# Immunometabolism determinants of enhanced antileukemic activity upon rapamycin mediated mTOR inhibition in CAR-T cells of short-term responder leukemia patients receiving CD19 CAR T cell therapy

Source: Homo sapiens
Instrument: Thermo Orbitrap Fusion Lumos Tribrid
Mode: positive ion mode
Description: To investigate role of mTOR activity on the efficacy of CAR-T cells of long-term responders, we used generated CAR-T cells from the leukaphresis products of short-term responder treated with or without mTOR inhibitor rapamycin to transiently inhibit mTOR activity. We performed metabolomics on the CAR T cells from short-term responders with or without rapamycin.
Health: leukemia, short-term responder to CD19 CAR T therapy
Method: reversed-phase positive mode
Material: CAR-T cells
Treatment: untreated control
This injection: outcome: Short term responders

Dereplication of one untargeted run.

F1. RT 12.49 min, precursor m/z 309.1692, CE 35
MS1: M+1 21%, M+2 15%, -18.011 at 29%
[57.0697, 855][C4H9+] [59.0489, 203][C3H7O+] [69.0695, 179][C5H9+] [81.0696, 321][C6H9+] [93.0697, 234][C7H9+]
[95.0852, 337][C7H11+] [97.0645, 285][C6H9O+] [107.0853, 290][C8H11+] [109.0646, 398][C7H9O+] [109.1009, 387][C8H13+]
[111.0801, 209][C7H11O+] [113.0596, 176][C6H9O2+] [119.0852, 271][C9H11+] [121.1008, 354][C9H13+] [123.0802, 999][C8H11O+]
[133.1008, 207][C10H13+] [135.0802, 209][C9H11O+] [135.1163, 179][C10H15+] [137.0957, 303][C9H13O+] [145.1010, 196][C11H13+]
[149.0960, 214][C10H13O+] [165.0907, 361][C10H13O2+]
Formula only (level 4): ion C17H25O5+; adduct uncertain.

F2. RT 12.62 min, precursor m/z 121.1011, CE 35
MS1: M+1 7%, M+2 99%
[55.0541, 76][C4H7+ (C5H6 lost)] [67.0540, 89][C5H7+ (C4H6 lost)] [77.0384, 221][C6H5+ (C3H8 lost)] [79.0540, 802][C6H7+ (C3H6 lost)] [91.0540, 584][C7H7+ (C2H6 lost)]
[93.0697, 461][C7H9+ (C2H4 lost)] [95.0488, 452] [99.0371, 41] [103.0539, 342] [104.0573, 123]
[105.0447, 140] [105.0696, 999][C8H9+ (CH4 lost)] [106.0776, 104][C8H10+•] [119.0853, 125] [121.1009, 166][precursor]
Ion formula C9H13+; adduct and structure open. Likely class: Benzene and substituted derivatives.

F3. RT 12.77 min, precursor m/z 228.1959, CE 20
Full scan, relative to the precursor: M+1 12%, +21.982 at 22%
[55.0540, 219][C4H7+] [67.0540, 235][C5H7+] [69.0697, 237][C5H9+] [81.0696, 427][C6H9+] [82.0730, 135]
[83.0853, 501][C6H11+] [84.0887, 209] [93.0696, 148][C7H9+] [95.0853, 999][C7H11+] [96.0886, 409]
[97.1009, 383][C7H13+] [98.1043, 178] [109.1009, 677][C8H13+] [110.1043, 339] [111.0802, 146][C7H11O+]
[119.0854, 150][C9H11+] [120.0886, 122] [133.1008, 166][C10H13+ (C3H13NO2 lost)] [134.1042, 133] [175.1478, 151][C13H19+ (2 H2O + NH3 lost)]
[176.1513, 474] [194.1619, 184]
Ion formula C13H26NO2+; adduct and structure open.

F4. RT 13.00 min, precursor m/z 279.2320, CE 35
[55.0540, 174][C4H7+] [57.0697, 466][C4H9+] [67.0540, 700][C5H7+] [69.0696, 329][C5H9+] [79.0540, 142][C6H7+]
[81.0696, 999][C6H9+] [83.0488, 116][C5H7O+] [85.1009, 237][C6H13+] [91.0538, 128][C7H7+] [93.0696, 356][C7H9+]
[95.0852, 777][C7H11+] [97.0646, 175][C6H9O+] [107.0852, 271][C8H11+] [109.1009, 456][C8H13+] [119.0853, 169][C9H11+]
[121.1009, 317][C9H13+] [123.0801, 290][C8H11O+] [123.1167, 175][C9H15+] [133.1009, 204][C10H13+] [135.1166, 188][C10H15+]
[201.0462, 138] [219.0567, 549]
Ion formula C18H31O2+; adduct and structure open. Likely class: Fatty Acyls.

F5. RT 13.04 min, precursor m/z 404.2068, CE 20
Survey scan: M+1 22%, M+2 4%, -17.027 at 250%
[105.0696, 999][C8H9+] [121.0645, 314][C8H9O+] [129.0543, 47][C6H9O3+] [147.0649, 75][C6H11O4+] [267.1225, 76][C14H19O5+]
Ion C22H30NO6+, likely [M+NH4]+ of C22H26O6; structure open.
Structure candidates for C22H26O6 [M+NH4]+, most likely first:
- Cc1ccc(C2OC3COC(c4ccc(C)cc4)OC3C(C(O)CO)O2)cc1 (0.47)
- Cc1ccc(C2OCC(C(O)C(O)C3COC(c4ccc(C)cc4)O3)O2)cc1 (0.09)
- Cc1ccccc1C1OC2COC(c3ccccc3C)OC2C(C(O)CO)O1 (0.04)
- Cc1ccc(C2OCC(C3OC(c4ccc(C)cc4)OC3C(O)CO)O2)cc1 (0.03)
- something else (0.37)

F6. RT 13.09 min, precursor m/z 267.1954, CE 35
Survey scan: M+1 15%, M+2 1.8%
[55.0541, 374][C4H7+] [57.0333, 533][C3H5O+] [67.0540, 566][C5H7+] [69.0697, 424][C5H9+] [71.0489, 479][C4H7O+]
[79.0540, 454][C6H7+] [81.0696, 999][C6H9+] [85.0646, 256][C5H9O+] [91.0540, 849][C7H7+] [93.0696, 678][C7H9+]
[95.0489, 482][C6H7O+] [95.0852, 734][C7H11+] [97.0645, 356][C6H9O+] [105.0696, 233][C8H9+] [107.0853, 489][C8H11+]
[109.0645, 757][C7H9O+] [109.1009, 373][C8H13+] [111.0801, 269][C7H11O+] [119.0852, 288][C9H11+] [121.1009, 357][C9H13+]
[123.0802, 877][C8H11O+] [133.1008, 255][C10H13+]
Ion formula C16H27O3+; adduct and structure open.

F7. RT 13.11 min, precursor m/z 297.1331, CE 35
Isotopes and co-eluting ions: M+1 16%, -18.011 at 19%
[95.0853, 41][C7H11+] [107.0852, 72][C8H11+] [123.0802, 54][C8H11O+] [133.0645, 999][C9H9O+]
Ion C15H21O6+, likely [M+H]+ of C15H20O6; structure open.

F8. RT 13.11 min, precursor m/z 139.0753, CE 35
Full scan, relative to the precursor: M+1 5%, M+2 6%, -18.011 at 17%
[41.0385, 83][C3H5+ (C5H6O2 lost)] [43.0177, 999][C2H3O+ (C6H8O lost)] [43.0541, 49][C3H7+ (C5H4O2 lost)] [55.0541, 83][C4H7+ (C4H4O2 lost)] [56.9421, 91]
[56.9646, 150] [67.0540, 61][C5H7+ (C3H4O2 lost)] [69.0697, 65][C5H9+ (C3H2O2 lost)] [72.9369, 52] [79.0540, 113][C6H7+ (C2H4O2 lost)]
[91.0539, 61][C7H7+ (CH4O2 lost)] [93.0697, 123][C7H9+ (CH2O2 lost)] [95.0489, 82][C6H7O+ (C2H4O lost)] [97.0645, 198][C6H9O+ (C2H2O lost)] [121.1010, 67]
[122.0917, 210] [139.0751, 182][precursor]
Ion C8H11O2+, likely [M+H]+ of C8H10O2; structure open.
Structure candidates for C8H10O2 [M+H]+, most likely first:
- 3-Acetyl-2,5-dimethylfuran, CC(=O)c1cc(C)oc1C (0.36)
- 2-Acetyl-3,5-dimethylfuran, CC(=O)c1oc(C)cc1C (0.04)
- 1-(4-methylfuran-2-yl)propan-2-one, CC(=O)Cc1cc(C)co1 (0.03)
- something else (0.57)

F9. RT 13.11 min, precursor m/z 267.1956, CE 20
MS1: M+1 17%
[57.0697, 175][C4H9+] [67.0541, 171][C5H7+] [69.0696, 194][C5H9+] [81.0697, 295][C6H9+] [85.1010, 999][C6H13+]
[93.0697, 165][C7H9+] [95.0853, 547][C7H11+] [97.0645, 235][C6H9O+] [107.0853, 153][C8H11+] [109.1009, 324][C8H13+]
[113.0594, 203][C6H9O2+] [113.0958, 856][C7H13O+] [121.1009, 999][C9H13+] [123.0414, 168] [123.0802, 536][C8H11O+]
[123.1166, 280][C9H15+] [135.1165, 305][C10H15+] [149.1322, 158][C11H17+] [181.0835, 199] [205.1947, 239][C15H25+ (CH2O3 lost)]
[233.1901, 153] [251.2000, 302]
Tentative composition C16H27O3+.

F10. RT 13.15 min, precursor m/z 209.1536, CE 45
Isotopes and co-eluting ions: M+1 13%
[41.0385, 203][C3H5+] [43.0177, 442][C2H3O+] [55.0540, 387][C4H7+] [57.0697, 999][C4H9+] [67.0540, 126][C5H7+]
[68.9969, 160][C3HO2+] [69.0697, 310][C5H9+] [79.0540, 170][C6H7+] [81.0696, 227][C6H9+] [83.0489, 186][C5H7O+]
[83.0853, 150][C6H11+] [91.0540, 158][C7H7+] [93.0696, 219][C7H9+] [95.0852, 165][C7H11+] [105.0696, 204][C8H9+]
[107.0852, 268][C8H11+] [109.0645, 133][C7H9O+] [123.0802, 126][C8H11O+ (C5H10O lost)] [135.0802, 149][C9H11O+ (C4H10O lost)] [151.0750, 200][C9H11O2+ (C4H10 lost)]
[193.1219, 151][C12H17O2+ (CH4 lost)] [209.1532, 127][precursor]
Ion formula C13H21O2+; adduct and structure open.

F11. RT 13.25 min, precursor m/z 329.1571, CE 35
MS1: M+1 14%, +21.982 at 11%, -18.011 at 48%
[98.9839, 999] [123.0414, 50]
No annotation.

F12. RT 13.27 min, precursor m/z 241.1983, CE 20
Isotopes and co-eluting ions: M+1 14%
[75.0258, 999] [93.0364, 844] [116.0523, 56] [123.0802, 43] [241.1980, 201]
Not annotated.

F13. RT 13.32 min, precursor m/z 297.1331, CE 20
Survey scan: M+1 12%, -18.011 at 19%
[123.0802, 63][C8H11O+] [133.0645, 999][C9H9O+]
Ion C15H21O6+, likely [M+H]+ of C15H20O6; structure open.

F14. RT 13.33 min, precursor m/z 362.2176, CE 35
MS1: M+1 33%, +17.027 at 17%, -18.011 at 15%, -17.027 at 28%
[55.0541, 390][C4H7+] [59.0489, 246][C3H7O+] [67.0541, 322][C5H7+] [69.0697, 331][C5H9+] [81.0697, 211][C6H9+]
[85.0645, 210][C5H9O+] [93.0695, 237][C7H9+] [95.0853, 274][C7H11+] [97.0645, 999][C6H9O+] [99.0438, 879][C5H7O2+]
[101.0594, 400][C5H9O2+] [107.0854, 219][C8H11+] [109.0644, 452][C7H9O+] [109.1008, 264][C8H13+] [111.0438, 212][C6H7O2+]
[111.0801, 609][C7H11O+] [113.0594, 539][C6H9O2+] [115.0751, 307][C6H11O2+] [121.1009, 241][C9H13+] [123.0801, 821][C8H11O+]
[137.0957, 280][C9H13O+] [169.0851, 238][C9H13O3+]
Ion C17H32NO7+, likely [M+NH4]+ of C17H28O7; structure open.

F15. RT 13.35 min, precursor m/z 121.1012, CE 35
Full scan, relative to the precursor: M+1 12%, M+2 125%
[55.0540, 76][C4H7+ (C5H6 lost)] [77.0383, 210][C6H5+ (C3H8 lost)] [79.0540, 784][C6H7+ (C3H6 lost)] [91.0540, 438][C7H7+ (C2H6 lost)] [93.0696, 280][C7H9+ (C2H4 lost)]
[95.0489, 430] [103.0540, 220] [105.0447, 124] [105.0696, 999][C8H9+ (CH4 lost)] [106.0776, 83]
[118.9242, 53] [119.0363, 49] [119.0852, 54] [121.1009, 172][precursor]
Ion formula C9H13+; adduct and structure open. Likely class: Benzene and substituted derivatives.

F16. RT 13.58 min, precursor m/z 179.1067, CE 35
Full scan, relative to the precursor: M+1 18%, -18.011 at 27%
[43.0177, 999][C2H3O+] [57.0697, 84][C4H9+] [67.0540, 108][C5H7+] [81.0696, 126][C6H9+ (C5H6O2 lost)] [91.0540, 80][C7H7+ (C4H8O2 lost)]
[93.0696, 111][C7H9+ (C4H6O2 lost)] [95.0853, 173][C7H11+ (C4H4O2 lost)] [105.0696, 134][C8H9+ (C3H6O2 lost)] [107.0853, 51][C8H11+ (C3H4O2 lost)] [109.0645, 47][C7H9O+ (C4H6O lost)]
[109.1009, 71][C8H13+ (C3H2O2 lost)] [109.9690, 42] [119.0852, 67][C9H11+ (C2H4O2 lost)] [121.0645, 42][C8H9O+ (C3H6O lost)] [121.0882, 44]
[121.1009, 88][C9H13+ (C2H2O2 lost)] [122.0726, 42] [123.0802, 104][C8H11O+ (C3H4O lost)] [133.1009, 88][C10H13+ (CH2O2 lost)] [136.0880, 115][C9H12O+•]
[137.0958, 273][C9H13O+ (C2H2O lost)] [138.0910, 83]
Ion formula C11H15O2+; adduct and structure open.

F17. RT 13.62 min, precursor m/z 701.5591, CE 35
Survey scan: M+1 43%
[86.0961, 49][C5H12N+] [184.0731, 999][C5H15NO4P+]
sphingomyelin; SM 34:2;O2; C39H77N2O6P; [M+H]+.

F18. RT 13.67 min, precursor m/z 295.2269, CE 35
[55.0541, 327][C4H7+] [57.0333, 323][C3H5O+] [67.0541, 480][C5H7+] [69.0697, 461][C5H9+] [71.0490, 343][C4H7O+]
[79.0540, 305][C6H7+] [81.0697, 842][C6H9+] [83.0853, 308][C6H11+] [93.0697, 619][C7H9+] [95.0489, 745][C6H7O+]
[95.0853, 999][C7H11+] [97.0646, 579][C6H9O+] [107.0853, 702][C8H11+] [109.0646, 558][C7H9O+] [109.1010, 664][C8H13+]
[111.0803, 271][C7H11O+] [119.0853, 342][C9H11+] [121.1010, 558][C9H13+] [123.0802, 789][C8H11O+] [123.1166, 242][C9H15+]
[133.1010, 255][C10H13+] [135.1166, 307][C10H15+]
Ion formula C18H31O3+; adduct and structure open.

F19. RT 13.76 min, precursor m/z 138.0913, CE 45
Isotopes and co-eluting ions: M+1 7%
[79.0540, 135][C6H7+ (C2H5NO lost)] [94.0649, 47][C6H8N+ (C2H4O lost)] [95.0727, 62] [106.0649, 60][C7H8N+ (CH4O lost)] [120.0806, 88][C8H10N+ (H2O lost)]
[121.0884, 999][C8H11N+•] [138.0911, 189][precursor]
Ion formula C8H12NO+; adduct and structure open.
Structure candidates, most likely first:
- 2,4,6-Trimethylpyridine 1-oxide, Cc1cc(C)[n+]([O-])c(C)c1 as [M+H]+ (0.17)
- 1-hydroxy-2,3,6-trimethylpyridin-1-ium, Cc1ccc(C)[n+](O)c1C as [M]+ (0.06)
- something else (0.77)

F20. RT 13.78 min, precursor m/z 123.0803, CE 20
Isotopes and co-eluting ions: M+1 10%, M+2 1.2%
[43.0177, 18][C2H3O+ (C6H8 lost)] [56.9647, 9] [67.0540, 24][C5H7+ (C3H4O lost)] [70.0123, 22] [79.0177, 53][C5H3O+ (C3H8 lost)]
[79.0540, 5][C6H7+ (C2H4O lost)] [81.0696, 62][C6H9+ (C2H2O lost)] [88.0231, 7] [93.0697, 6][C7H9+ (CH2O lost)] [95.0853, 51][C7H11+ (CO lost)]
[105.0699, 6][C8H9+ (H2O lost)] [123.0802, 999][precursor]
Ion formula C8H11O+; adduct and structure open.

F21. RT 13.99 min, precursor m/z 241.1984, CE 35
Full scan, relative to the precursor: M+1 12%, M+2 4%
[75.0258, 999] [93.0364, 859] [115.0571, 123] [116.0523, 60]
Unknown.

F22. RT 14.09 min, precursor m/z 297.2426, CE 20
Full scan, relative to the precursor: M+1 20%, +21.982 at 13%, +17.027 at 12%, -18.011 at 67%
[69.0696, 134][C5H9+] [81.0695, 113][C6H9+] [83.0852, 144][C6H11+] [95.0852, 306][C7H11+] [109.1008, 999][C8H13+]
[111.0801, 155][C7H11O+] [121.1008, 201][C9H13+] [123.0800, 113][C8H11O+] [123.1165, 304][C9H15+] [135.1164, 148][C10H15+]
[137.0957, 263][C9H13O+] [137.1320, 212][C10H17+] [139.1114, 196][C9H15O+] [149.1321, 475][C11H17+] [151.1115, 115][C10H15O+]
[151.1477, 180][C11H19+] [155.1062, 186][C9H15O2+] [165.1632, 101][C12H21+] [203.1789, 112][C15H23+ (C3H10O3 lost)] [233.2259, 274][C17H29+ (CH2O2 + H2O lost)]
[261.2206, 171][C18H29O+ (2 H2O lost)] [279.2314, 785][C18H31O2+ (H2O lost)]
Ion C18H33O3+, likely [M+H]+ of C18H32O3; structure open.

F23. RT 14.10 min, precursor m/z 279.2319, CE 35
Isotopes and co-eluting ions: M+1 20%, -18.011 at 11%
[55.0540, 65][C4H7+] [67.0540, 68][C5H7+] [69.0697, 291][C5H9+] [81.0696, 110][C6H9+] [83.0853, 76][C6H11+]
[93.0696, 91][C7H9+] [95.0852, 216][C7H11+] [97.0646, 87][C6H9O+] [107.0853, 125][C8H11+] [109.1009, 429][C8H13+]
[111.0802, 143][C7H11O+] [119.0853, 78][C9H11+] [121.1009, 248][C9H13+] [123.0802, 95][C8H11O+] [123.1166, 93][C9H15+]
[125.0958, 54][C8H13O+] [133.1009, 53][C10H13+] [135.1165, 114][C10H15+] [137.0958, 999][C9H13O+] [139.1115, 141][C9H15O+]
[149.1323, 94][C11H17+] [151.1115, 132][C10H15O+]
Ion formula C18H31O2+; adduct and structure open. May be an in-source fragment of F22.

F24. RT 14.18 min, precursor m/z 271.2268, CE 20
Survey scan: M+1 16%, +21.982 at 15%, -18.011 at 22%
[57.0333, 295][C3H5O+] [57.0697, 282][C4H9+] [69.0696, 743][C5H9+] [71.0489, 350][C4H7O+] [81.0696, 683][C6H9+]
[83.0852, 639][C6H11+] [85.0645, 299][C5H9O+] [95.0853, 999][C7H11+] [97.0645, 377][C6H9O+] [97.1009, 978][C7H13+]
[101.0594, 379][C5H9O2+] [109.1009, 879][C8H13+] [111.0802, 348][C7H11O+] [111.1165, 692][C8H15+] [113.0594, 358][C6H9O2+]
[121.1009, 514][C9H13+] [123.0801, 428] [123.1165, 456][C9H15+] [135.1166, 402][C10H15+] [137.1322, 362][C10H17+]
[147.1166, 281] [271.2262, 429][precursor]
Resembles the [M+H-H2O]+ spectrum of FA 16:1 (m/z 237.2213); the precursor differs by +H2O2. Ion formula C16H31O3+. Likely change: two hydroxyls across a double bond. The scaffold is a hypothesis.

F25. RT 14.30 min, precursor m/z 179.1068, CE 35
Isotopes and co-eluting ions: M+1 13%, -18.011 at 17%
[43.0177, 999][C2H3O+] [55.0540, 49][C4H7+] [67.0540, 86][C5H7+] [79.0540, 47][C6H7+] [81.0696, 108][C6H9+ (C5H6O2 lost)]
[91.0540, 69][C7H7+ (C4H8O2 lost)] [93.0696, 96][C7H9+ (C4H6O2 lost)] [95.0852, 183][C7H11+ (C4H4O2 lost)] [105.0695, 130][C8H9+ (C3H6O2 lost)] [109.0644, 58][C7H9O+ (C4H6O lost)]
[109.1008, 99][C8H13+ (C3H2O2 lost)] [119.0852, 91][C9H11+ (C2H4O2 lost)] [121.0884, 70] [121.1009, 87][C9H13+ (C2H2O2 lost)] [123.0799, 48][C8H11O+ (C3H4O lost)]
[133.1008, 115][C10H13+ (CH2O2 lost)] [136.0879, 83] [137.0957, 277][C9H13O+ (C2H2O lost)] [138.0909, 122]
Ion formula C11H15O2+; adduct and structure open.
